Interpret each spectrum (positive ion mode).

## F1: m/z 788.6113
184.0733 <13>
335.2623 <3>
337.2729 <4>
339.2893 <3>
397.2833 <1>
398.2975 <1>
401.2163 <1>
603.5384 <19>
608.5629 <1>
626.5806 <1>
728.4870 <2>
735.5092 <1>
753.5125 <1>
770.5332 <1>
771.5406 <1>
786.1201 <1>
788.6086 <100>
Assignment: phosphatidylcholine; PC 36:1; C44H86NO8P; [M+H]+. Retention 285 s.
Fragment ions: 608.5629 = C38H74NO4+ | 603.5384 = C39H71O4+ | 339.2893 = C21H39O3+ | 337.2729 = C21H37O3+ | 335.2623 = C24H33N+• | 184.0733 = C5H15NO4P+

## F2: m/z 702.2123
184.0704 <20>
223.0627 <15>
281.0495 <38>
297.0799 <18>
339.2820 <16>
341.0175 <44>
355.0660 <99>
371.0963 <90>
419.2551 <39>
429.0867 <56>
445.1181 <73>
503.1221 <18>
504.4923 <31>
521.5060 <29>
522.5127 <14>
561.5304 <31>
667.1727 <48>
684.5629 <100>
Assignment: Unassigned. Retention 288 s.

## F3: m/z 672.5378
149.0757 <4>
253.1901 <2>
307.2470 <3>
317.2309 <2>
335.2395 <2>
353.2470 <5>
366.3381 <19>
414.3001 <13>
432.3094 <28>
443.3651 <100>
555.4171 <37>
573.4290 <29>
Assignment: No confident match or formula. Retention 295 s.

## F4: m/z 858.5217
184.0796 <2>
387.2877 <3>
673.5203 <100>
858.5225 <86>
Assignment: [M+H]+ of PS 42:9, C48H76NO10P (rule-based lipid annotation). Sum composition; the individual chains are not resolved. Retention 296 s.

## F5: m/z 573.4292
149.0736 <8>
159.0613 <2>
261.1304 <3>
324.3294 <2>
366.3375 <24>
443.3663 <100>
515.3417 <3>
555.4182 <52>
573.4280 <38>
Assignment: Ion C31H61N2O5S+, likely [M+H]+ of C31H60N2O5S; structure open. Class: Fatty Acyls. Estimated probability 0.95. Retention 297 s.
Fragment ions: 573.4280 = precursor | 555.4182 = C31H59N2O4S+ (H2O lost) | 366.3375 = C23H44NO2+
Ranked candidates for C31H60N2O5S [M+H]+: CCCCCCCCCCCCCCCCCCCC(=O)SCCNC(=O)CCNC(=O)C(O)C(C)(C)CO (in silico) (0.21) | none of these (0.79)

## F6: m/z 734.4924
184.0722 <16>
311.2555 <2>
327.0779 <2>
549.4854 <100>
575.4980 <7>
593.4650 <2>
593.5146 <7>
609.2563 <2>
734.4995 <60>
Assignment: phosphatidylserine; PS 32:1; C38H72NO10P; [M+H]+. Retention 300 s.
Fragment ions: 734.4995 = precursor | 593.5146 = C37H69O5+

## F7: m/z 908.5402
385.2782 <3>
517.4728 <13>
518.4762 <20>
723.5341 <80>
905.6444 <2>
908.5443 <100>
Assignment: [M+H]+ of PS 46:12, C52H78NO10P (rule-based lipid annotation). Retention 304 s.

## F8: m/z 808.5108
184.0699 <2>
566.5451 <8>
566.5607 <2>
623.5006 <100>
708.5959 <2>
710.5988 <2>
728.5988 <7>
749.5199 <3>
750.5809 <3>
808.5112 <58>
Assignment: Fragments are those of a phosphatidylserine. Mass fits PS 38:6, C44H74NO10P, as [M+H]+. Sum composition; the individual chains are not resolved. Retention 308 s.

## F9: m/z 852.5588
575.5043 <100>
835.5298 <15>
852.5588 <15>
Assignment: Ion C43H83NO13P+, likely [M+NH4]+ of C43H79O13P; structure open. Class: Glycerophospholipids. Estimated probability 0.97. Retention 308 s.
Fragment ions: 852.5588 = precursor | 575.5043 = C37H67O4+

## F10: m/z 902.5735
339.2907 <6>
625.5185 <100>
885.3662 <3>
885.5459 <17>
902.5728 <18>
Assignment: [M+NH4]+ of PI 38:5, C47H81O13P (rule-based lipid annotation). Retention 314 s.
Fragment ions: 902.5728 = precursor | 885.5459 = C47H82O13P+ (NH3 lost) | 339.2907 = C21H39O3+

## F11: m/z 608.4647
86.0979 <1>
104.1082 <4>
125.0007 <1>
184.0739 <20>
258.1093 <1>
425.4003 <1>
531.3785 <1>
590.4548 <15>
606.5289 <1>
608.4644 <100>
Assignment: lysophosphatidylcholine; LPC 24:0; C32H66NO7P; [M+H]+. Retention 315 s.
Fragment ions: 608.4644 = precursor | 590.4548 = C32H65NO6P+ (H2O lost) | 425.4003 = C27H53O3+ | 184.0739 = C5H15NO4P+ | 125.0007 = C2H6O4P+ | 104.1082 = C5H14NO+

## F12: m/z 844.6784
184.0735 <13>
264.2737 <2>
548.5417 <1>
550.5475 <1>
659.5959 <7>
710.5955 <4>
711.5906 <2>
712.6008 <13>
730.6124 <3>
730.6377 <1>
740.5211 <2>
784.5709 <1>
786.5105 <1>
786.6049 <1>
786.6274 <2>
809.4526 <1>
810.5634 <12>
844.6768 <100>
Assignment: Lipid: PC 40:1 (C48H94NO8P, [M+H]+). Retention 324 s.
Fragment ions: 844.6768 = precursor | 786.6049 = C44H85NO8P+ (C4H10 lost) | 730.6377 = C46H84NO5+ | 730.6124 = C42H85NO6P+ | 712.6008 = C42H83NO5P+ | 659.5959 = C43H79O4+ | 548.5417 = C36H70NO2+ | 184.0735 = C5H15NO4P+

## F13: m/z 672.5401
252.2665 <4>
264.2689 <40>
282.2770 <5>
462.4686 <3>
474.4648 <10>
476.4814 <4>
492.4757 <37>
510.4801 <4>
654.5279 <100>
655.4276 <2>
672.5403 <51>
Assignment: HexCer 18:1;O2/14:0, C38H73NO8, [M+H]+; hexosylceramide by its class-specific fragments. Retention 325 s.
Fragment ions: 672.5403 = precursor | 264.2689 = C18H34N+

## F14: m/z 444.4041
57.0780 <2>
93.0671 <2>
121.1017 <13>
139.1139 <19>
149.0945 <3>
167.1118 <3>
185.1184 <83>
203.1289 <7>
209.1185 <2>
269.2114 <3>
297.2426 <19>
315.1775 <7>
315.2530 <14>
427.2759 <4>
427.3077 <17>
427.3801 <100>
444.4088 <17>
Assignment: Ion C26H54NO4+, likely [M+NH4]+ of C26H50O4; structure open. Class: Fatty Acyls. Estimated probability 0.98. Retention 333 s.
Fragment ions: 444.4088 = precursor | 427.3801 = C26H51O4+ (NH3 lost) | 315.2530 = C18H35O4+ | 203.1289 = C10H19O4+ | 185.1184 = C10H17O3+ | 121.1017 = C9H13+
Ranked candidates for C26H50O4 [M+NH4]+: Dioctyl sebacate, CCCCCCCCOC(=O)CCCCCCCCC(=O)OCCCCCCCC (0.30) | bis (2ethylhexyl) sebacate, CCCCC(CC)COC(=O)CCCCCCCCC(=O)OCC(CC)CCCC (0.09) | bis(6-methylheptyl) decanedioate, CC(C)CCCCCOC(=O)CCCCCCCCC(=O)OCCCCCC(C)C (0.07) | none of these (0.54)

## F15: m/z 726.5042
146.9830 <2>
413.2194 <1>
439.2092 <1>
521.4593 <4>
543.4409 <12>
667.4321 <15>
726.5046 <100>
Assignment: [M+Na]+ of PC 30:1, C38H74NO8P. Estimated probability 0.98. Retention 334 s.
Fragment ions: 726.5046 = precursor | 667.4321 = C35H65NaO8P+ (C3H9N lost) | 521.4593 = C33H61O4+ | 146.9830 = C2H5NaO4P+

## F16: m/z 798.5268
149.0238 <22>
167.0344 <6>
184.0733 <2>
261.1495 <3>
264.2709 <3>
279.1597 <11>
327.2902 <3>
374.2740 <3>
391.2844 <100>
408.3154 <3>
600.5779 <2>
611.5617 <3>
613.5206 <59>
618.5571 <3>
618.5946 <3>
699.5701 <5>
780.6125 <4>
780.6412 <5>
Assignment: phosphatidylserine; PS 37:4; C43H76NO10P; [M+H]+. Retention 334 s.
Fragment ions: 613.5206 = C40H69O4+ | 391.2844 = C24H39O4+ | 279.1597 = C16H23O4+ | 167.0344 = C8H7O4+ | 149.0238 = C8H5O3+

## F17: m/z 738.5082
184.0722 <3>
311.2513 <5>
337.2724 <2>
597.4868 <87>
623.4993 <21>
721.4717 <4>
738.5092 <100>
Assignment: phosphatidylethanolamine; PE 36:5; C41H72NO8P; [M+H]+. Only the total of carbons and double bonds is known. Retention 339 s.

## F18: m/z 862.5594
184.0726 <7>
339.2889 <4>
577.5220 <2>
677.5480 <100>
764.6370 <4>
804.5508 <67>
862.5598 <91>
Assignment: phosphatidylserine; PS 42:7; C48H80NO10P; [M+H]+. Retention 339 s.
Fragment ions: 862.5598 = precursor | 339.2889 = C21H39O3+

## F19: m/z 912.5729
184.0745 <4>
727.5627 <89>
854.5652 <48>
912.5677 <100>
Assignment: [M+H]+ of PS 46:10, C52H82NO10P (rule-based lipid annotation). Retention 342 s.

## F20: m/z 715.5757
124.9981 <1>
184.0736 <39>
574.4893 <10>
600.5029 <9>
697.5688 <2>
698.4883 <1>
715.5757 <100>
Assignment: Lipid: SM 35:2;O2 (C40H79N2O6P, [M+H]+). Retention 343 s.
Fragment ions: 715.5757 = precursor | 697.5688 = C40H78N2O5P+ (H2O lost) | 184.0736 = C5H15NO4P+

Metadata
Sample origin: Mus musculus
Enos background: +/+
Genotype: db/m
Health: control
Material: sciatic nerve
Study: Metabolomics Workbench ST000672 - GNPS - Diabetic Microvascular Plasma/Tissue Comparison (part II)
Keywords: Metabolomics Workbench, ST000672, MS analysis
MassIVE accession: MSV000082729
